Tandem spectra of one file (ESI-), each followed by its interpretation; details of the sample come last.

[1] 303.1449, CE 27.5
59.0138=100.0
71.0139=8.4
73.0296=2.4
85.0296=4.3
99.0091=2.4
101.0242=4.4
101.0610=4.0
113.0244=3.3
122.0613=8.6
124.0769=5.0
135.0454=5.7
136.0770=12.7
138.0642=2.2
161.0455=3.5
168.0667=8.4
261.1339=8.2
Ion C14H23O7-, likely [M-H]- of C14H24O7; structure open. Likely class: Fatty Acyls.
Fragment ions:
  135.0454: C8H7O2-
  101.0610: C5H9O2-
  101.0242: C4H5O3-
  85.0296: C4H5O2-
  71.0139: C3H3O2-
  59.0138: C2H3O2-
Possible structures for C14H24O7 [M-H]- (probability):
  CCC=CCCOC1OC(COC(C)=O)C(O)C(O)C1O (in silico) (0.15)
  not listed (0.85)

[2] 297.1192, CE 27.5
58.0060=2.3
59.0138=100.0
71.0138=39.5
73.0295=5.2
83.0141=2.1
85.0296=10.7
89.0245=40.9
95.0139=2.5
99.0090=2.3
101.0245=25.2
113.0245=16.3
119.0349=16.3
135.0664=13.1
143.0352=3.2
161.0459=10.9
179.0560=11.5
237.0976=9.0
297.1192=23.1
The ion is C11H21O9-.
Fragment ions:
  297.1192: C11H21O9- (precursor)
  237.0976: C9H17O7- (C2H4O2 lost)
  179.0560: C6H11O6-
  161.0459: C6H9O5-
  135.0664: C5H11O4-
  119.0349: C4H7O4-
  113.0245: C5H5O3-
  101.0245: C4H5O3-
  89.0245: C3H5O3-
  85.0296: C4H5O2-
  73.0295: C3H5O2-
  71.0138: C3H3O2-
  59.0138: C2H3O2-

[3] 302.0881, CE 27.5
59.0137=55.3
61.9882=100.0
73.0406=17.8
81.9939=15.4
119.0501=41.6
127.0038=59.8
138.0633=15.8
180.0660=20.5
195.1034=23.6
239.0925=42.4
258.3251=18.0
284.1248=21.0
Best ion formula, uncertain: C12H16NO8-.
Fragment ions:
  195.1034: C11H15O3-
  127.0038: C5H3O4-
  119.0501: C8H7O-
  81.9939: C3NO2-
  59.0137: C2H3O2-

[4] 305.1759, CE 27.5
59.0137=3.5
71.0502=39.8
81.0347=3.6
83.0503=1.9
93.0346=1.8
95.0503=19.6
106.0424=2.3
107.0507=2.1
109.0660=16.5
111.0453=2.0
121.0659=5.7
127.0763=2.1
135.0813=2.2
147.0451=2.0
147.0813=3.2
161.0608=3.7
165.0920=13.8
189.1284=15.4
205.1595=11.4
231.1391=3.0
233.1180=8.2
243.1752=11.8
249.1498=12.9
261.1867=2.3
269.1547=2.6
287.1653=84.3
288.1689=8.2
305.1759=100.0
Ion C18H25O4-, likely [M-H]- of C18H26O4; structure open.
Fragment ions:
  305.1759: C18H25O4- (precursor)
  287.1653: C18H23O3- (H2O lost)
  249.1498: C15H21O3- (C3H4O lost)
  243.1752: C17H23O- (CH2O3 lost)
  233.1180: C14H17O3- (C4H8O lost)
  205.1595: C14H21O-
  189.1284: C13H17O-
  165.0920: C10H13O2-
  161.0608: C10H9O2-
  121.0659: C8H9O-
  109.0660: C7H9O-
  95.0503: C6H7O-
  81.0347: C5H5O-
  71.0502: C4H7O-
  59.0137: C2H3O2-
Possible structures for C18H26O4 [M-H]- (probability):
  CCC(O)C=CC1C(=O)C=CC1CC=CCCCCC(=O)O (0.09)
  CCC(=O)C=CC1=C(CCCCCCCC(=O)O)C(=O)CC1 (in silico) (0.05)
  not listed (0.86)

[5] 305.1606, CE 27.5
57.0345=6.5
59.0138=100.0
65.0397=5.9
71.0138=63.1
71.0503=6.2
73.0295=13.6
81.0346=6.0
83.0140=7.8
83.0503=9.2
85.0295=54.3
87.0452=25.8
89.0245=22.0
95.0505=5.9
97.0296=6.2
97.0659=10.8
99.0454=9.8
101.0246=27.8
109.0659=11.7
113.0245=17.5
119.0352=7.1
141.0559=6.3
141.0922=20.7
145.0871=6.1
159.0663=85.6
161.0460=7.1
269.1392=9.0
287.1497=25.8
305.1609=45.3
Ion C14H25O7-, likely [M-H]- of C14H26O7; structure open.
Fragment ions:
  305.1609: C14H25O7- (precursor)
  287.1497: C14H23O6- (H2O lost)
  269.1392: C14H21O5- (2 H2O lost)
  161.0460: C6H9O5-
  159.0663: C7H11O4-
  145.0871: C7H13O3-
  141.0922: C8H13O2-
  141.0559: C7H9O3-
  119.0352: C4H7O4-
  113.0245: C5H5O3-
  109.0659: C7H9O-
  101.0246: C4H5O3-
  99.0454: C5H7O2-
  97.0659: C6H9O-
  97.0296: C5H5O2-
  95.0505: C6H7O-
  89.0245: C3H5O3-
  87.0452: C4H7O2-
  85.0295: C4H5O2-
  83.0503: C5H7O-
  83.0140: C4H3O2-
  81.0346: C5H5O-
  73.0295: C3H5O2-
  71.0503: C4H7O-
  71.0138: C3H3O2-
  65.0397: C5H5-
  59.0138: C2H3O2-
  57.0345: C3H5O-

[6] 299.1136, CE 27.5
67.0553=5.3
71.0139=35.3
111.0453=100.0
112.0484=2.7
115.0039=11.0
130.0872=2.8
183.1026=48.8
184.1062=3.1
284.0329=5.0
Ion C14H19O7-, likely [M-H]- of C14H20O7; structure open.
Fragment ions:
  183.1026: C10H15O3-
  115.0039: C4H3O4-
  111.0453: C6H7O2-
  71.0139: C3H3O2-
  67.0553: C5H7-

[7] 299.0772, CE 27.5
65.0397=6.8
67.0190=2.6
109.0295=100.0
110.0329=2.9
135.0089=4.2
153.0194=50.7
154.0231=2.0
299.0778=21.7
Ion C13H15O8-, likely [M-H]- of C13H16O8; structure open.
Fragment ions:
  299.0778: C13H15O8- (precursor)
  153.0194: C7H5O4-
  109.0295: C6H5O2-
  65.0397: C5H5-

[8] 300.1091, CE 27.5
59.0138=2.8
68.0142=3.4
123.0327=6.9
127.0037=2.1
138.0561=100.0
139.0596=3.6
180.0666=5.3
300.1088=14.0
The ion is C13H18NO7-.
Fragment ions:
  300.1088: C13H18NO7- (precursor)
  180.0666: C9H10NO3-
  138.0561: C7H8NO2-

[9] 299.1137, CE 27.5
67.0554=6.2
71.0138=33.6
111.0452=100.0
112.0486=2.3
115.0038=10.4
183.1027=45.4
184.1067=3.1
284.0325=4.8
Ion C14H19O7-, likely [M-H]- of C14H20O7; structure open.
Fragment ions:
  183.1027: C10H15O3-
  115.0038: C4H3O4-
  111.0452: C6H7O2-
  71.0138: C3H3O2-
  67.0554: C5H7-

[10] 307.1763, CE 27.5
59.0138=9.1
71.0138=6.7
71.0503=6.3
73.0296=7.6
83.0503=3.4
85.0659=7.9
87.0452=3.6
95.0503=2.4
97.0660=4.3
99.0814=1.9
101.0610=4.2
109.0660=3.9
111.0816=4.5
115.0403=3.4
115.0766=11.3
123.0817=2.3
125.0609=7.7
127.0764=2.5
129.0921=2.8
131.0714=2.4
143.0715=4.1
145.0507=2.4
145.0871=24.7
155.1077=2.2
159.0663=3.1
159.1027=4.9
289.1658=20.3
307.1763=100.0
Ion C14H27O7-, likely [M-H]- of C14H28O7; structure open.
Fragment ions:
  307.1763: C14H27O7- (precursor)
  289.1658: C14H25O6- (H2O lost)
  159.1027: C8H15O3-
  159.0663: C7H11O4-
  155.1077: C9H15O2-
  145.0871: C7H13O3-
  145.0507: C6H9O4-
  143.0715: C7H11O3-
  131.0714: C6H11O3-
  129.0921: C7H13O2-
  127.0764: C7H11O2-
  125.0609: C7H9O2-
  123.0817: C8H11O-
  115.0766: C6H11O2-
  115.0403: C5H7O3-
  111.0816: C7H11O-
  109.0660: C7H9O-
  101.0610: C5H9O2-
  99.0814: C6H11O-
  97.0660: C6H9O-
  95.0503: C6H7O-
  87.0452: C4H7O2-
  85.0659: C5H9O-
  83.0503: C5H7O-
  73.0296: C3H5O2-
  71.0503: C4H7O-
  71.0138: C3H3O2-
  59.0138: C2H3O2-

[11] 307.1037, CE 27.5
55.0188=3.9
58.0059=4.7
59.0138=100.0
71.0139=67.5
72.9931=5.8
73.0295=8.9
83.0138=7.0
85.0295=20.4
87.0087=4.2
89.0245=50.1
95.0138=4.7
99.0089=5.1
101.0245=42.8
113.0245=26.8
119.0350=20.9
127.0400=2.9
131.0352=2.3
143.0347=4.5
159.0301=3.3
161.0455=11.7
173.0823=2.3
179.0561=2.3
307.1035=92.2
Ion C12H19O9-, likely [M-H]- of C12H20O9; structure open.
Fragment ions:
  307.1035: C12H19O9- (precursor)
  161.0455: C6H9O5-
  143.0347: C6H7O4-
  119.0350: C4H7O4-
  113.0245: C5H5O3-
  101.0245: C4H5O3-
  99.0089: C4H3O3-
  95.0138: C5H3O2-
  89.0245: C3H5O3-
  87.0087: C3H3O3-
  85.0295: C4H5O2-
  83.0138: C4H3O2-
  73.0295: C3H5O2-
  72.9931: C2HO3-
  71.0139: C3H3O2-
  59.0138: C2H3O2-

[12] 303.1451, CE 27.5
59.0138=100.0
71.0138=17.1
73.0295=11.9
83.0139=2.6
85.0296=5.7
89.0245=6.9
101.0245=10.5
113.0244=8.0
Ion C14H23O7-, likely [M-H]- of C14H24O7; structure open. Likely class: Fatty Acyls.
Fragment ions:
  113.0244: C5H5O3-
  101.0245: C4H5O3-
  89.0245: C3H5O3-
  85.0296: C4H5O2-
  73.0295: C3H5O2-
  71.0138: C3H3O2-
  59.0138: C2H3O2-
Possible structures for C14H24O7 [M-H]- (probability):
  CCC=CCCOC1OC(COC(C)=O)C(O)C(O)C1O (in silico) (0.15)
  not listed (0.85)

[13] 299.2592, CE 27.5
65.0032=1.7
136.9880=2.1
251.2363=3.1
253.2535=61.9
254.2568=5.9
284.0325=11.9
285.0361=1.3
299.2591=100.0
The ion is C18H35O3-. Likely class: Fatty Acyls.
Fragment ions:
  299.2591: C18H35O3- (precursor)
  253.2535: C17H33O- (CH2O2 lost)

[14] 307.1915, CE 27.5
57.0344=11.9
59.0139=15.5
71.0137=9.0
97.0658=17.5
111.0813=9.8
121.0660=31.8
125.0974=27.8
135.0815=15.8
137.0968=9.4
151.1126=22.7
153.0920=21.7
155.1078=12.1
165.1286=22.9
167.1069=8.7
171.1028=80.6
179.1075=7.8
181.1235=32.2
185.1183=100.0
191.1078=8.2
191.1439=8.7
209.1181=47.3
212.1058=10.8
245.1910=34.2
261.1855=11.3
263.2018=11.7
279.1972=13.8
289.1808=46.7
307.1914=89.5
The ion is C18H27O4-.
Fragment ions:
  307.1914: C18H27O4- (precursor)
  289.1808: C18H25O3- (H2O lost)
  279.1972: C17H27O3- (CO lost)
  263.2018: C17H27O2- (CO2 lost)
  245.1910: C17H25O- (CH2O3 lost)
  212.1058: C11H16O4-•
  209.1181: C12H17O3- (C6H10O lost)
  191.1439: C13H19O-
  191.1078: C12H15O2-
  185.1183: C10H17O3-
  181.1235: C11H17O2-
  179.1075: C11H15O2-
  171.1028: C9H15O3-
  165.1286: C11H17O-
  155.1078: C9H15O2-
  153.0920: C9H13O2-
  151.1126: C10H15O-
  137.0968: C9H13O-
  135.0815: C9H11O-
  125.0974: C8H13O-
  121.0660: C8H9O-
  111.0813: C7H11O-
  97.0658: C6H9O-
  71.0137: C3H3O2-
  59.0139: C2H3O2-
  57.0344: C3H5O-

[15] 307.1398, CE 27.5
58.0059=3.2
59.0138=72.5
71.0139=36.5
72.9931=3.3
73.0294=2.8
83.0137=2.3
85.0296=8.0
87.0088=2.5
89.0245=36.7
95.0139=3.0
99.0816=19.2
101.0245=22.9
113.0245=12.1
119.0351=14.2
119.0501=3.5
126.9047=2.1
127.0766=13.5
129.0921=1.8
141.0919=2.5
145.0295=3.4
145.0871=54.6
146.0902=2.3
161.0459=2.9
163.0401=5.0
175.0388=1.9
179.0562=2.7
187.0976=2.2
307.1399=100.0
The ion is C13H23O8-. Likely class: Fatty Acyls.
Fragment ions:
  307.1399: C13H23O8- (precursor)
  163.0401: C9H7O3-
  161.0459: C6H9O5-
  145.0871: C7H13O3-
  145.0295: C9H5O2-
  127.0766: C7H11O2-
  119.0501: C8H7O-
  119.0351: C4H7O4-
  113.0245: C5H5O3-
  101.0245: C4H5O3-
  99.0816: C6H11O-
  95.0139: C5H3O2-
  89.0245: C3H5O3-
  85.0296: C4H5O2-
  72.9931: C2HO3-
  71.0139: C3H3O2-
  59.0138: C2H3O2-

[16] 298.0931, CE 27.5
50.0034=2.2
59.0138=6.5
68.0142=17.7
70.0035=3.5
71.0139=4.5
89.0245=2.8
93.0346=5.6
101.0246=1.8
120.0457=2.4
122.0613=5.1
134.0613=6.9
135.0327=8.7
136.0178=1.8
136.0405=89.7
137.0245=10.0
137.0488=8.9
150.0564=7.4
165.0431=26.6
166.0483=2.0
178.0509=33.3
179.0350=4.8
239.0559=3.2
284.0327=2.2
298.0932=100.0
Ion C13H16NO7-, likely [M-H]- of C13H17NO7; structure open.
Fragment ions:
  298.0932: C13H16NO7- (precursor)
  179.0350: C9H7O4-
  178.0509: C9H8NO3-
  165.0431: C8H7NO3-•
  150.0564: C8H8NO2-
  137.0245: C7H5O3-
  136.0405: C7H6NO2-
  134.0613: C8H8NO-
  122.0613: C7H8NO-
  93.0346: C6H5O-
  71.0139: C3H3O2-
  68.0142: C3H2NO-
  59.0138: C2H3O2-

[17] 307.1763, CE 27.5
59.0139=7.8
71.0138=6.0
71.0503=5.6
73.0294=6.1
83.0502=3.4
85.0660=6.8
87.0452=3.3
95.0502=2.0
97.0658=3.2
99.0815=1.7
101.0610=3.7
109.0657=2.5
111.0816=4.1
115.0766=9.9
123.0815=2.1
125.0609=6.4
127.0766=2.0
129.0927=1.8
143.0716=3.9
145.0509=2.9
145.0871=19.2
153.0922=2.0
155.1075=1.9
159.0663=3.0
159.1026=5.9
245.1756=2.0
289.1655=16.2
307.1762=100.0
Ion C14H27O7-, likely [M-H]- of C14H28O7; structure open.
Fragment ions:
  307.1762: C14H27O7- (precursor)
  289.1655: C14H25O6- (H2O lost)
  245.1756: C13H25O4- (CH2O3 lost)
  159.1026: C8H15O3-
  159.0663: C7H11O4-
  155.1075: C9H15O2-
  153.0922: C9H13O2-
  145.0871: C7H13O3-
  145.0509: C6H9O4-
  143.0716: C7H11O3-
  129.0927: C7H13O2-
  127.0766: C7H11O2-
  125.0609: C7H9O2-
  123.0815: C8H11O-
  115.0766: C6H11O2-
  111.0816: C7H11O-
  109.0657: C7H9O-
  101.0610: C5H9O2-
  99.0815: C6H11O-
  97.0658: C6H9O-
  95.0502: C6H7O-
  87.0452: C4H7O2-
  85.0660: C5H9O-
  83.0502: C5H7O-
  73.0294: C3H5O2-
  71.0503: C4H7O-
  71.0138: C3H3O2-
  59.0139: C2H3O2-

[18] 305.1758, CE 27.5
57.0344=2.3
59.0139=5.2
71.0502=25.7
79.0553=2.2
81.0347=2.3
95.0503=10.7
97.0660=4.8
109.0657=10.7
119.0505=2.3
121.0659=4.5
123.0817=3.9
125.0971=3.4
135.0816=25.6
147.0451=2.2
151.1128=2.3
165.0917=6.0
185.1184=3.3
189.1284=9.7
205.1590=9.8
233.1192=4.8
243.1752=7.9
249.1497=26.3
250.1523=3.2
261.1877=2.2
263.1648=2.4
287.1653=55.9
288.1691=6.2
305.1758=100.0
Ion C18H25O4-, likely [M-H]- of C18H26O4; structure open.
Fragment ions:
  305.1758: C18H25O4- (precursor)
  287.1653: C18H23O3- (H2O lost)
  249.1497: C15H21O3- (C3H4O lost)
  243.1752: C17H23O- (CH2O3 lost)
  233.1192: C14H17O3- (C4H8O lost)
  189.1284: C13H17O-
  185.1184: C10H17O3-
  165.0917: C10H13O2-
  151.1128: C10H15O-
  135.0816: C9H11O-
  125.0971: C8H13O-
  123.0817: C8H11O-
  121.0659: C8H9O-
  119.0505: C8H7O-
  109.0657: C7H9O-
  97.0660: C6H9O-
  95.0503: C6H7O-
  81.0347: C5H5O-
  71.0502: C4H7O-
  59.0139: C2H3O2-
  57.0344: C3H5O-
Possible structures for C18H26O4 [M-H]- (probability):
  CCC(O)C=CC1C(=O)C=CC1CC=CCCCCC(=O)O (0.09)
  CCC(=O)C=CC1=C(CCCCCCCC(=O)O)C(=O)CC1 (in silico) (0.05)
  not listed (0.86)

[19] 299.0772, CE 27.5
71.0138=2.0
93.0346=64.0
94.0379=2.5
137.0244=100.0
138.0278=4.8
Ion C13H15O8-, likely [M-H]- of C13H16O8; structure open. Likely class: Organooxygen compounds.
Fragment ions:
  137.0244: C7H5O3-
  93.0346: C6H5O-
Possible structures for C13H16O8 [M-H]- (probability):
  Benzoic acid + 1O, O-Hex, O=C(O)c1ccc(OC2OC(CO)C(O)C(O)C2O)cc1 (0.15)
  not listed (0.85)

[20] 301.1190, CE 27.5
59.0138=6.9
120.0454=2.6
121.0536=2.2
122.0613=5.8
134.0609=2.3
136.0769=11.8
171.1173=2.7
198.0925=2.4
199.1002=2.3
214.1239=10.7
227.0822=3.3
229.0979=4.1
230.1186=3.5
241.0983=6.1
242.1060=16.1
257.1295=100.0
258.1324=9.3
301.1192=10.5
The ion is C16H17N2O4-.
Fragment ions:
  301.1192: C16H17N2O4- (precursor)
  257.1295: C15H17N2O2- (CO2 lost)
  242.1060: C14H14N2O2-•
  241.0983: C14H13N2O2- (C2H4O2 lost)
  229.0979: C13H13N2O2- (C3H4O2 lost)
  214.1239: C14H16NO- (C2HNO3 lost)
  136.0769: C8H10NO-
  122.0613: C7H8NO-
  59.0138: C2H3O2-

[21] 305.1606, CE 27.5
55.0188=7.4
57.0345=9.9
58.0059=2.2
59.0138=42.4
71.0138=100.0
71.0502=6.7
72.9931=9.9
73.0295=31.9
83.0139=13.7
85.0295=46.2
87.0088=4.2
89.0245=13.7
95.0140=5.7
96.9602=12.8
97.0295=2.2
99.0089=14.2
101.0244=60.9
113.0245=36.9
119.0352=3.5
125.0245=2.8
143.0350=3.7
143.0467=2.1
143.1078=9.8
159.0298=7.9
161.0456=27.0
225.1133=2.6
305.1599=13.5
Ion C14H25O7-, likely [M-H]- of C14H26O7; structure open.
Fragment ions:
  305.1599: C14H25O7- (precursor)
  161.0456: C6H9O5-
  159.0298: C6H7O5-
  143.1078: C8H15O2-
  113.0245: C5H5O3-
  101.0244: C4H5O3-
  99.0089: C4H3O3-
  95.0140: C5H3O2-
  89.0245: C3H5O3-
  87.0088: C3H3O3-
  85.0295: C4H5O2-
  83.0139: C4H3O2-
  73.0295: C3H5O2-
  72.9931: C2HO3-
  71.0502: C4H7O-
  71.0138: C3H3O2-
  59.0138: C2H3O2-
  57.0345: C3H5O-
  55.0188: C3H3O-

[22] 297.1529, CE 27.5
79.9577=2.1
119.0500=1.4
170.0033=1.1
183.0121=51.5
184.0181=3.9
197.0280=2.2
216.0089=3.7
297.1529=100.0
Ion C16H25O3S-, likely [M-H]- of C16H26O3S; structure open. Likely class: Benzene and substituted derivatives.
Fragment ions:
  297.1529: C16H25O3S- (precursor)
  197.0280: C9H9O3S-
  183.0121: C8H7O3S-
Possible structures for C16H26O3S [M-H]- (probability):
  4-decan-3-ylbenzenesulfonic acid, CCCCCCCC(CC)c1ccc(S(=O)(=O)O)cc1 (0.19)
  4-decan-2-ylbenzenesulfonic acid, CCCCCCCCC(C)c1ccc(S(=O)(=O)O)cc1 (0.07)
  4-decylbenzenesulfonic acid, CCCCCCCCCCc1ccc(S(=O)(=O)O)cc1 (0.05)
  4-decan-5-ylbenzenesulfonic acid, CCCCCC(CCCC)c1ccc(S(=O)(=O)O)cc1 (0.04)
  C10-LAS, CCCCCCC(CCC)c1ccc(S(=O)(=O)O)cc1 (0.04)
  not listed (0.61)

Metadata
Study organism: Perilla frutescens
Acquired on: Q Exactive
Study: Reference metabolome of Perilla frutescens, several tissues, redundant spectra removed
